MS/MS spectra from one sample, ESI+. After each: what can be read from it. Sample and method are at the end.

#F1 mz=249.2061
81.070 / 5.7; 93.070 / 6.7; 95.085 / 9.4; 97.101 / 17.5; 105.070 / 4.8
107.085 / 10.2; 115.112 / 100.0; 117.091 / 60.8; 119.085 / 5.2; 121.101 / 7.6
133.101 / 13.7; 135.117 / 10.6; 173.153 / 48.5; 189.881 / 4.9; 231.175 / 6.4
Composition C13H29O4+; not identified further. Likely class: Organooxygen compounds. It comes off at 3.8 min.
Peak formulas, by exact mass: 81.070: C6H9+ | 93.070: C7H9+ | 95.085: C7H11+ | 97.101: C7H13+ | 105.070: C8H9+ | 107.085: C8H11+ | 115.112: C7H15O+ | 117.091: C6H13O2+ | 119.085: C9H11+ | 121.101: C9H13+ | 133.101: C10H13+ | 135.117: C10H15+ | 173.153: C10H21O2+ loss of C3H8O2

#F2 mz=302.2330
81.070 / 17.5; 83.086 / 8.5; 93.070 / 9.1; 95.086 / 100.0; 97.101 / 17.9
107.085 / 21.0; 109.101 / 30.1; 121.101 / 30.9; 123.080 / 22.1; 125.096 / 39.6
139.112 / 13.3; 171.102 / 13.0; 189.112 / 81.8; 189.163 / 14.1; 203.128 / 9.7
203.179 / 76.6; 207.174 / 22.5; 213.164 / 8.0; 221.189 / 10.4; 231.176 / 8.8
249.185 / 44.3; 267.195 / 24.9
Composition C16H32NO4+; not identified further. It comes off at 3.9 min.
Peak formulas, by exact mass: 81.070: C6H9+ | 83.086: C6H11+ | 93.070: C7H9+ | 95.086: C7H11+ | 97.101: C7H13+ | 107.085: C8H11+ | 109.101: C8H13+ | 121.101: C9H13+ | 123.080: C8H11O+ | 125.096: C8H13O+ | 139.112: C9H15O+ | 171.102: C9H15O3+ | 189.112: C9H17O4+ | 189.163: C14H21+ | 203.128: C10H19O4+ loss of C6H13N | 203.179: C15H23+ loss of CH9NO4 | 207.174: C14H23O+ loss of C2H9NO3 | 213.164: C16H21+ loss of H11NO4 | 221.189: C15H25O+ loss of CH7NO3 | 249.185: C16H25O2+ loss of 2 H2O + NH3 | 267.195: C16H27O3+ loss of H2O + NH3

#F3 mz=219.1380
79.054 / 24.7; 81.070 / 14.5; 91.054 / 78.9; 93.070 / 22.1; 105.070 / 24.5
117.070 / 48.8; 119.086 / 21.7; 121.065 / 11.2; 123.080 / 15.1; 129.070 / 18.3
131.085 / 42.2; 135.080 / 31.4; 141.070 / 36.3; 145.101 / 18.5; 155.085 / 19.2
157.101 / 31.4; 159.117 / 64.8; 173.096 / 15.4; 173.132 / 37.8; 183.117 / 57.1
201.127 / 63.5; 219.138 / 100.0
Composition C14H19O2+; not identified further. It comes off at 3.9 min.
Peak formulas, by exact mass: 79.054: C6H7+ | 81.070: C6H9+ | 91.054: C7H7+ | 93.070: C7H9+ | 105.070: C8H9+ | 117.070: C9H9+ | 119.086: C9H11+ | 121.065: C8H9O+ loss of C6H10O | 123.080: C8H11O+ loss of C6H8O | 129.070: C10H9+ loss of C4H10O2 | 131.085: C10H11+ loss of C4H8O2 | 135.080: C9H11O+ loss of C5H8O | 141.070: C11H9+ loss of C3H10O2 | 145.101: C11H13+ loss of C3H6O2 | 155.085: C12H11+ loss of C2H8O2 | 157.101: C12H13+ loss of C2H6O2 | 159.117: C12H15+ loss of C2H4O2 | 173.096: C12H13O+ loss of C2H6O | 173.132: C13H17+ loss of CH2O2 | 183.117: C14H15+ loss of 2 H2O | 201.127: C14H17O+ loss of H2O | 219.138: precursor

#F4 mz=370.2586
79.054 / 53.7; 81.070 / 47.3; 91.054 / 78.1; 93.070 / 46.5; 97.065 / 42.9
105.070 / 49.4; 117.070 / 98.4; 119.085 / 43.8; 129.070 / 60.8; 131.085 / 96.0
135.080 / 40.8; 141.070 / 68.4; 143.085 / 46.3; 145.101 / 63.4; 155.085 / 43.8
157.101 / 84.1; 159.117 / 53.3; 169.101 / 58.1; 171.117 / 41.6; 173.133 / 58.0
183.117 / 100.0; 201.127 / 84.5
Composition C20H36NO5+; not identified further. It comes off at 3.9 min.
Peak formulas, by exact mass: 79.054: C6H7+ | 81.070: C6H9+ | 91.054: C7H7+ | 93.070: C7H9+ | 97.065: C6H9O+ | 105.070: C8H9+ | 117.070: C9H9+ | 119.085: C9H11+ | 129.070: C10H9+ | 131.085: C10H11+ | 135.080: C9H11O+ | 141.070: C11H9+ | 143.085: C11H11+ | 145.101: C11H13+ | 155.085: C12H11+ | 157.101: C12H13+ | 159.117: C12H15+ | 169.101: C13H13+ | 171.117: C13H15+ | 173.133: C13H17+ | 183.117: C14H15+ | 201.127: C14H17O+

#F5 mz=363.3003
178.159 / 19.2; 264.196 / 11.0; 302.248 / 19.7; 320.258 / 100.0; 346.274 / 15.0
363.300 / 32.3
Ion formula probably C22H39N2O2+. It comes off at 3.9 min.
Peak formulas, by exact mass: 178.159: C12H20N+ | 264.196: C16H26NO2+ loss of C6H13N | 302.248: C20H32NO+ loss of C2H7NO | 320.258: C20H34NO2+ loss of C2H5N | 346.274: C22H36NO2+ loss of NH3 | 363.300: precursor

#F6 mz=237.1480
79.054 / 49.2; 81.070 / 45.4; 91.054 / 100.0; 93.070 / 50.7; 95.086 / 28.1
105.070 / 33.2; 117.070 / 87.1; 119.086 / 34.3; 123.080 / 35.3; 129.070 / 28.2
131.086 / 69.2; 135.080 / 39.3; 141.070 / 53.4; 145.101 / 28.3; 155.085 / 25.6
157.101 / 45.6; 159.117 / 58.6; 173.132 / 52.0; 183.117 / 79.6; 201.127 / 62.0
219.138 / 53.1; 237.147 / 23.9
Composition C14H21O3+; not identified further. It comes off at 4.0 min.
Peak formulas, by exact mass: 79.054: C6H7+ | 81.070: C6H9+ | 91.054: C7H7+ | 93.070: C7H9+ | 95.086: C7H11+ | 105.070: C8H9+ | 117.070: C9H9+ | 119.086: C9H11+ | 123.080: C8H11O+ | 129.070: C10H9+ | 131.086: C10H11+ | 135.080: C9H11O+ | 141.070: C11H9+ loss of C3H12O3 | 145.101: C11H13+ loss of C3H8O3 | 155.085: C12H11+ loss of C2H10O3 | 157.101: C12H13+ loss of C2H8O3 | 159.117: C12H15+ loss of C2H6O3 | 173.132: C13H17+ loss of CH2O2 + H2O | 183.117: C14H15+ loss of 3 H2O | 201.127: C14H17O+ loss of 2 H2O | 219.138: C14H19O2+ loss of H2O | 237.147: precursor

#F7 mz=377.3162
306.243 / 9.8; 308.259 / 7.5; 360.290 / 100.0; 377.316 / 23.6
Composition C23H41N2O2+; not identified further. It comes off at 4.0 min.
Peak formulas, by exact mass: 306.243: C19H32NO2+ loss of C4H9N | 308.259: C19H34NO2+ loss of C4H7N | 360.290: C23H38NO2+ loss of NH3 | 377.316: precursor

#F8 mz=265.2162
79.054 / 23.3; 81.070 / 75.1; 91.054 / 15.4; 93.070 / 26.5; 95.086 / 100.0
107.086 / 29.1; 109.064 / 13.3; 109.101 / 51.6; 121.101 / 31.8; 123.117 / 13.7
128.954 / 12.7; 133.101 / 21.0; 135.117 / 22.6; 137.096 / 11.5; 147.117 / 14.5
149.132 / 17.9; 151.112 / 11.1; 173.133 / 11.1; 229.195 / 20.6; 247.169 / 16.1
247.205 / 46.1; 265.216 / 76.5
Composition C17H29O2+; not identified further. Likely class: Fatty Acyls. It comes off at 4.0 min.
Peak formulas, by exact mass: 79.054: C6H7+ | 81.070: C6H9+ | 91.054: C7H7+ | 93.070: C7H9+ | 95.086: C7H11+ | 107.086: C8H11+ | 109.064: C7H9O+ | 109.101: C8H13+ | 121.101: C9H13+ | 123.117: C9H15+ | 133.101: C10H13+ | 135.117: C10H15+ | 137.096: C9H13O+ | 147.117: C11H15+ | 149.132: C11H17+ | 151.112: C10H15O+ | 229.195: C17H25+ loss of 2 H2O | 247.205: C17H27O+ loss of H2O | 265.216: precursor

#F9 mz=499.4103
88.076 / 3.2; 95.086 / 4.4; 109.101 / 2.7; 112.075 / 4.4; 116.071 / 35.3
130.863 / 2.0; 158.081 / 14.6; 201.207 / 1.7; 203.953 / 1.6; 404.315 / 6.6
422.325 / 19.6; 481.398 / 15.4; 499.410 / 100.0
Ion formula probably C28H55N2O5+. It comes off at 4.1 min.
Peak formulas, by exact mass: 88.076: C4H10NO+ | 95.086: C7H11+ | 109.101: C8H13+ | 112.075: C6H10NO+ | 116.071: C5H10NO2+ | 158.081: C7H12NO3+ | 404.315: C25H42NO3+ loss of C3H13NO2 | 422.325: C25H44NO4+ loss of C3H11NO | 481.398: C28H53N2O4+ loss of H2O | 499.410: precursor

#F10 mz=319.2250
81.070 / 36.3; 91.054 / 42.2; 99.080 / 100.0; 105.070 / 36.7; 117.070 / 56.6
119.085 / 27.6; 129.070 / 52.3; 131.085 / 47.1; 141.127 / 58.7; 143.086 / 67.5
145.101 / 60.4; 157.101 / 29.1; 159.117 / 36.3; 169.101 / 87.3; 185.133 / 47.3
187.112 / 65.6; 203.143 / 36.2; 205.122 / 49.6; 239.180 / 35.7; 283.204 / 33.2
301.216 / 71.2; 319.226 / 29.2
Composition C20H31O3+; not identified further. It comes off at 4.1 min.
Peak formulas, by exact mass: 81.070: C6H9+ | 91.054: C7H7+ | 99.080: C6H11O+ | 105.070: C8H9+ | 117.070: C9H9+ | 119.085: C9H11+ | 129.070: C10H9+ | 131.085: C10H11+ | 141.127: C9H17O+ | 143.086: C11H11+ | 145.101: C11H13+ | 157.101: C12H13+ | 159.117: C12H15+ | 169.101: C13H13+ | 185.133: C14H17+ | 187.112: C13H15O+ | 203.143: C14H19O+ | 205.122: C13H17O2+ | 239.180: C18H23+ loss of C2H8O3 | 301.216: C20H29O2+ loss of H2O | 319.226: precursor

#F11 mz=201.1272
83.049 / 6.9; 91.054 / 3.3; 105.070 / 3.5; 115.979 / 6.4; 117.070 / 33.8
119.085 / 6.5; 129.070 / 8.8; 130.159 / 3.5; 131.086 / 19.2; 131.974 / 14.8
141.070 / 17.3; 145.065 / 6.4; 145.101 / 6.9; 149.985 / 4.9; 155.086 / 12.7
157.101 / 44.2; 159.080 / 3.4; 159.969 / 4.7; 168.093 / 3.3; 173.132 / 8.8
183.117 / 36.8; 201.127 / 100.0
Composition C14H17O+; not identified further. It comes off at 4.1 min.
Peak formulas, by exact mass: 83.049: C5H7O+ | 91.054: C7H7+ | 105.070: C8H9+ loss of C6H8O | 117.070: C9H9+ loss of C5H8O | 119.085: C9H11+ loss of C5H6O | 129.070: C10H9+ loss of C4H8O | 131.086: C10H11+ loss of C4H6O | 141.070: C11H9+ loss of C3H8O | 145.065: C10H9O+ loss of C4H8 | 145.101: C11H13+ loss of C3H4O | 155.086: C12H11+ loss of C2H6O | 157.101: C12H13+ loss of C2H4O | 159.080: C11H11O+ loss of C3H6 | 173.132: C13H17+ loss of CO | 183.117: C14H15+ loss of H2O | 201.127: precursor

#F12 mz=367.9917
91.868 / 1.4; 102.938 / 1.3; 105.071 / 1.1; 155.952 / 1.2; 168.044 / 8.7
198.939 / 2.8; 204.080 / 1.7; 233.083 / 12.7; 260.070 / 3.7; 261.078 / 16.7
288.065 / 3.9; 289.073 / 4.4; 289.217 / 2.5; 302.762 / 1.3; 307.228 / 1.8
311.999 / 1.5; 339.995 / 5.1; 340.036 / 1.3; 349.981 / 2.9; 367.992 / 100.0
C18H11BrNO3+; most likely C18H10BrNO3 as [M+H]+. No structure assigned. It comes off at 4.1 min.
Chance of each structure for C18H10BrNO3 [M+H]+: 0.24 3-[(6-bromo-4-oxochromen-3-yl)methylidene]-1H-indol-2-one, O=C1Nc2ccccc2C1=Cc1coc2ccc(Br)cc2c1=O | 0.12 5-bromo-2-(3-hydroxyquinolin-2-yl)indene-1,3-dione, O=C1c2ccc(Br)cc2C(=O)C1c1nc2ccccc2cc1O | 0.03 C.I. Disperse Yellow 64, O=C1c2ccccc2C(=O)C1c1nc2ccccc2c(Br)c1O | 0.61 other
Peak formulas, by exact mass: 168.044: C11H6NO+ | 198.939: C7H4BrO2+ | 204.080: C15H10N+ | 233.083: C16H11NO+• | 260.070: C17H10NO2+ | 261.078: C17H11NO2+• | 288.065: C18H10NO3+ loss of HBr | 289.073: C18H11NO3+• | 349.981: C18H9BrNO2+ loss of H2O | 367.992: precursor

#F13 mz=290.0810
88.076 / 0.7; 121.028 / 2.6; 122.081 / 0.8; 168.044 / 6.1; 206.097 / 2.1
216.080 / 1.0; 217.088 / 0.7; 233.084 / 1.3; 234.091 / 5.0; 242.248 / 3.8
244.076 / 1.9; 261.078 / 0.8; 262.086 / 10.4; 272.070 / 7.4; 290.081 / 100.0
C18H12NO3+; most likely C18H11NO3 as [M+H]+. No structure assigned. It comes off at 4.1 min.
Peak formulas, by exact mass: 121.028: C7H5O2+ | 168.044: C11H6NO+ | 206.097: C15H12N+ loss of C3O3 | 216.080: C16H10N+ loss of C2H2O3 | 233.084: C16H11NO+• | 234.091: C16H12NO+ loss of C2O2 | 244.076: C17H10NO+ loss of CH2O2 | 262.086: C17H12NO2+ loss of CO | 272.070: C18H10NO2+ loss of H2O | 290.081: precursor

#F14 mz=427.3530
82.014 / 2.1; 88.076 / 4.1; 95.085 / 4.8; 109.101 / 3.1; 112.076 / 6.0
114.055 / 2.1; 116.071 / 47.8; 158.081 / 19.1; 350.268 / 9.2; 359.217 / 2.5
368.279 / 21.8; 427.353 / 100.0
Composition C24H47N2O4+; not identified further. It comes off at 4.2 min.
Peak formulas, by exact mass: 88.076: C4H10NO+ | 95.085: C7H11+ | 109.101: C8H13+ | 112.076: C6H10NO+ | 114.055: C5H8NO2+ | 116.071: C5H10NO2+ | 158.081: C7H12NO3+ | 350.268: C21H36NO3+ loss of C3H11NO | 368.279: C21H38NO4+ loss of C3H9N | 427.353: precursor

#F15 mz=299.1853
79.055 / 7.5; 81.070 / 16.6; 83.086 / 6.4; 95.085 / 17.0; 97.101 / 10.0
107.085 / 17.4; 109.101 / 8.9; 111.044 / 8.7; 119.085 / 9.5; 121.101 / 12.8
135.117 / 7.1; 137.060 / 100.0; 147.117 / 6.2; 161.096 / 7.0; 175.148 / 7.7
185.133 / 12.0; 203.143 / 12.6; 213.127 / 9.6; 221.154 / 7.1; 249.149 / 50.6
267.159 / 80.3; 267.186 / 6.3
C16H27O5+; most likely C16H26O5 as [M+H]+. No structure assigned. It comes off at 4.2 min.
Chance of each structure for C16H26O5 [M+H]+: 0.13 9-(2-methoxy-3,4-dimethyl-5-oxofuran-2-yl)nonanoic acid, COC1(CCCCCCCCC(=O)O)OC(=O)C(C)=C1C (in silico) | 0.87 other
Peak formulas, by exact mass: 79.055: C6H7+ | 81.070: C6H9+ | 83.086: C6H11+ | 95.085: C7H11+ | 97.101: C7H13+ | 107.085: C8H11+ | 109.101: C8H13+ | 111.044: C6H7O2+ | 119.085: C9H11+ | 121.101: C9H13+ | 135.117: C10H15+ | 137.060: C8H9O2+ | 147.117: C11H15+ | 161.096: C11H13O+ | 175.148: C13H19+ | 185.133: C14H17+ | 203.143: C14H19O+ loss of C2H8O4 | 213.127: C15H17O+ loss of CH10O4 | 221.154: C14H21O2+ loss of C2H6O3 | 249.149: C15H21O3+ loss of CH6O2 | 267.159: C15H23O4+ loss of CH4O

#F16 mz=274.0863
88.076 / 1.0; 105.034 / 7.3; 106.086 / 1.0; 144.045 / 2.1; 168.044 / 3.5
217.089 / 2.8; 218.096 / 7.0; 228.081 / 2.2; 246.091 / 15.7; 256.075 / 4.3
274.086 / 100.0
C18H12NO2+; most likely C18H11NO2 as [M+H]+. No structure assigned. It comes off at 4.2 min.
Chance of each structure for C18H11NO2 [M+H]+: 0.12 2-(1H-indol-3-yl)naphthalene-1,4-dione, O=C1C=C(c2c[nH]c3ccccc23)C(=O)c2ccccc21 | 0.06 1-phenyl-9H-carbazole-3,4-dione, O=C1C=C(c2ccccc2)c2[nH]c3ccccc3c2C1=O | 0.05 Quinoline Yellow SS, O=C1c2ccccc2C(=O)C1c1ccc2ccccc2n1 | 0.05 O=C1C=C(c2ccccc2)C(=O)c2c1[nH]c1ccccc21 (in silico) | 0.72 other
Peak formulas, by exact mass: 105.034: C7H5O+ | 144.045: C9H6NO+ | 168.044: C11H6NO+ | 217.089: C16H11N+• | 218.096: C16H12N+ loss of C2O2 | 228.081: C17H10N+ loss of CH2O2 | 246.091: C17H12NO+ loss of CO | 256.075: C18H10NO+ loss of H2O | 274.086: precursor

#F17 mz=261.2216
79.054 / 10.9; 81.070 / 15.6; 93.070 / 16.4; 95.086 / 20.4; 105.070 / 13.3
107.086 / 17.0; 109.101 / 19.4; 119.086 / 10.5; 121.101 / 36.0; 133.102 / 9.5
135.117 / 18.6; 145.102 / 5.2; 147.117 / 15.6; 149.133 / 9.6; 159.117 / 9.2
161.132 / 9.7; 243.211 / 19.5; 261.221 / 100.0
Composition C18H29O+; not identified further. It comes off at 4.2 min.
Peak formulas, by exact mass: 79.054: C6H7+ | 81.070: C6H9+ | 93.070: C7H9+ | 95.086: C7H11+ | 105.070: C8H9+ | 107.086: C8H11+ | 109.101: C8H13+ | 119.086: C9H11+ | 121.101: C9H13+ | 133.102: C10H13+ | 135.117: C10H15+ | 145.102: C11H13+ | 147.117: C11H15+ | 149.133: C11H17+ | 159.117: C12H15+ | 161.132: C12H17+ | 243.211: C18H27+ loss of H2O | 261.221: precursor

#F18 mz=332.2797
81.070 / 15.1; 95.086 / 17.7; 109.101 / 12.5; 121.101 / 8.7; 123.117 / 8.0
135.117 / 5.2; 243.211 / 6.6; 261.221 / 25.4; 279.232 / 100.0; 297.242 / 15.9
C18H38NO4+; most likely C18H34O4 as [M+NH4]+. No structure assigned. It comes off at 4.2 min.
Peak formulas, by exact mass: 81.070: C6H9+ | 95.086: C7H11+ | 109.101: C8H13+ | 121.101: C9H13+ | 123.117: C9H15+ | 135.117: C10H15+ | 243.211: C18H27+ loss of H11NO4 | 261.221: C18H29O+ loss of H9NO3 | 279.232: C18H31O2+ loss of 2 H2O + NH3 | 297.242: C18H33O3+ loss of H2O + NH3

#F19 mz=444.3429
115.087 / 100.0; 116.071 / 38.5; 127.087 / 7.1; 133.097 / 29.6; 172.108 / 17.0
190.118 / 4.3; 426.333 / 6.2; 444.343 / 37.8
C23H46N3O5+; most likely C23H45N3O5 as [M+H]+. No structure assigned. Likely class: Carboxylic acids and derivatives. It comes off at 4.3 min.
Chance of each structure for C23H45N3O5 [M+H]+: 0.21 CCCCCCCCCCCCCC(O)CC(=O)NCC(=O)NC(CCCN)C(=O)O (in silico) | 0.79 other
Peak formulas, by exact mass: 115.087: C5H11N2O+ | 116.071: C5H10NO2+ | 127.087: C6H11N2O+ | 133.097: C5H13N2O2+ | 172.108: C7H14N3O2+ | 190.118: C7H16N3O3+ | 426.333: C23H44N3O4+ loss of H2O | 444.343: precursor

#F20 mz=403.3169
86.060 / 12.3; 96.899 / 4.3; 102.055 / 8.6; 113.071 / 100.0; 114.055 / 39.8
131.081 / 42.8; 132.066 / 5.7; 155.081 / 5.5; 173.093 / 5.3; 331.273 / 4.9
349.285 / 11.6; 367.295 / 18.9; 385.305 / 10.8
C21H43N2O5+; most likely C21H42N2O5 as [M+H]+. No structure assigned. Likely class: Carboxylic acids and derivatives. It comes off at 4.3 min.
Peak formulas, by exact mass: 86.060: C4H8NO+ | 102.055: C4H8NO2+ | 113.071: C5H9N2O+ | 114.055: C5H8NO2+ | 131.081: C5H11N2O2+ | 132.066: C5H10NO3+ | 155.081: C7H11N2O2+ | 173.093: C7H13N2O3+ | 331.273: C21H35N2O+ loss of H8O4 | 349.285: C21H37N2O2+ loss of 3 H2O | 367.295: C21H39N2O3+ loss of 2 H2O | 385.305: C21H41N2O4+ loss of H2O

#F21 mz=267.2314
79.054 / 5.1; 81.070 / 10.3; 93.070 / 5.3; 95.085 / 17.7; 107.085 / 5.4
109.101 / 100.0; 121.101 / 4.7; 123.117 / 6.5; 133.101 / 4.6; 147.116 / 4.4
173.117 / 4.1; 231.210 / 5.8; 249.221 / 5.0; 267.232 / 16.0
Composition C17H31O2+; not identified further. It comes off at 4.4 min.
Chance of each structure for C17H30O2 [M+H]+: 0.12 cycloheptadecane-1,9-dione, O=C1CCCCCCCCC(=O)CCCCCCC1 | 0.08 cycloheptadecane-1,2-dione, O=C1CCCCCCCCCCCCCCCC1=O | 0.04 cycloheptadecane-1,5-dione, O=C1CCCCCCCCCCCCC(=O)CCC1 | 0.03 CCCCCC=CC=CCOC(=O)CCCCCC (in silico) | 0.73 other
Peak formulas, by exact mass: 79.054: C6H7+ | 81.070: C6H9+ | 93.070: C7H9+ | 95.085: C7H11+ | 107.085: C8H11+ | 109.101: C8H13+ | 121.101: C9H13+ | 123.117: C9H15+ | 133.101: C10H13+ | 231.210: C17H27+ loss of 2 H2O | 249.221: C17H29O+ loss of H2O | 267.232: precursor

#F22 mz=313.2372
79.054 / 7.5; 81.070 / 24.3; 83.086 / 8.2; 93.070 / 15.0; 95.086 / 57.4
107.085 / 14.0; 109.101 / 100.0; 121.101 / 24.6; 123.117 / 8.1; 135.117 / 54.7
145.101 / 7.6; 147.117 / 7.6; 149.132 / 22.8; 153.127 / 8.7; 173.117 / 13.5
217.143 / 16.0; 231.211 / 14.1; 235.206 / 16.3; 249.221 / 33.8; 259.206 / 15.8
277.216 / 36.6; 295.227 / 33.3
C18H33O4+; most likely C18H32O4 as [M+H]+. No structure assigned. It comes off at 4.4 min.
Peak formulas, by exact mass: 79.054: C6H7+ | 81.070: C6H9+ | 83.086: C6H11+ | 93.070: C7H9+ | 95.086: C7H11+ | 107.085: C8H11+ | 109.101: C8H13+ | 121.101: C9H13+ | 123.117: C9H15+ | 135.117: C10H15+ | 145.101: C11H13+ | 147.117: C11H15+ | 149.132: C11H17+ | 153.127: C10H17O+ | 173.117: C9H17O3+ | 217.143: C11H21O4+ loss of C7H12 | 231.211: C17H27+ loss of CH6O4 | 235.206: C16H27O+ loss of C2H6O3 | 249.221: C17H29O+ loss of CH2O2 + H2O | 259.206: C18H27O+ loss of 3 H2O | 277.216: C18H29O2+ loss of 2 H2O | 295.227: C18H31O3+ loss of H2O

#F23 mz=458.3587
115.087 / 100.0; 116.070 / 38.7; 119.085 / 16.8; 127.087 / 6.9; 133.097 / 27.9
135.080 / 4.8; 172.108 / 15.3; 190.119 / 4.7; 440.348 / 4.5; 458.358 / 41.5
C24H48N3O5+; most likely C24H47N3O5 as [M+H]+. No structure assigned. It comes off at 4.4 min.
Chance of each structure for C24H47N3O5 [M+H]+: 0.22 CCCCCCCCCCCCCCC(O)CC(=O)NCC(=O)NC(CCCN)C(=O)O (in silico) | 0.78 other
Peak formulas, by exact mass: 115.087: C5H11N2O+ | 116.070: C5H10NO2+ | 119.085: C9H11+ | 127.087: C6H11N2O+ | 133.097: C5H13N2O2+ | 135.080: C9H11O+ | 172.108: C7H14N3O2+ | 190.119: C7H16N3O3+ | 440.348: C24H46N3O4+ loss of H2O | 458.358: precursor

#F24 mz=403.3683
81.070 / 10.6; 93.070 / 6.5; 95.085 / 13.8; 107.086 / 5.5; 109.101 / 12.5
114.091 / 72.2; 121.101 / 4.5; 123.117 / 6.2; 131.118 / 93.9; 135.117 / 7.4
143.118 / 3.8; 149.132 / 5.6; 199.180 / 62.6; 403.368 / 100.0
C26H47N2O+; most likely C26H46N2O as [M+H]+. No structure assigned. It comes off at 4.4 min.
Chance of each structure for C26H46N2O [M+H]+: 0.16 CC(=O)NCCCCN(CC=C(C)C)CC=C(C)CCC=C(C)CCC=C(C)C (in silico) | 0.84 other
Peak formulas, by exact mass: 81.070: C6H9+ | 93.070: C7H9+ | 95.085: C7H11+ | 107.086: C8H11+ | 109.101: C8H13+ | 114.091: C6H12NO+ | 121.101: C9H13+ | 123.117: C9H15+ | 131.118: C6H15N2O+ | 135.117: C10H15+ | 143.118: C7H15N2O+ | 149.132: C11H17+ | 199.180: C11H23N2O+ | 403.368: precursor

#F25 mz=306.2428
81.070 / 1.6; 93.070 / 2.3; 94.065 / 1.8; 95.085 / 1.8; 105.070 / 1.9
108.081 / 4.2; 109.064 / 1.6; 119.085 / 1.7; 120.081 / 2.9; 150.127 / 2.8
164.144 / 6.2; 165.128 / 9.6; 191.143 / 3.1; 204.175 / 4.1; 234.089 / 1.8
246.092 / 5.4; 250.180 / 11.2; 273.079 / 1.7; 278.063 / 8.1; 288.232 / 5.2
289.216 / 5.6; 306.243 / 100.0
Composition C19H32NO2+; not identified further. It comes off at 4.5 min.
Peak formulas, by exact mass: 81.070: C6H9+ | 93.070: C7H9+ | 94.065: C6H8N+ | 95.085: C7H11+ | 105.070: C8H9+ | 108.081: C7H10N+ | 109.064: C7H9O+ | 119.085: C9H11+ | 120.081: C8H10N+ | 150.127: C10H16N+ | 164.144: C11H18N+ | 165.128: C11H17O+ | 191.143: C13H19O+ | 204.175: C14H22N+ | 250.180: C15H24NO2+ loss of C4H8 | 288.232: C19H30NO+ loss of H2O | 289.216: C19H29O2+ loss of NH3 | 306.243: precursor

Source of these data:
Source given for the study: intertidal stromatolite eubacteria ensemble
Instrument: Q Exactive
Preparation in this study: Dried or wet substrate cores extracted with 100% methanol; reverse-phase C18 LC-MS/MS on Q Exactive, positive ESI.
This injection: setting: Middle of pool; time: day 2; material: stromatolite substrate core; extract: methanol (100%); core depth: top; method: C18 reverse phase, positive ESI, Q Exactive
Title: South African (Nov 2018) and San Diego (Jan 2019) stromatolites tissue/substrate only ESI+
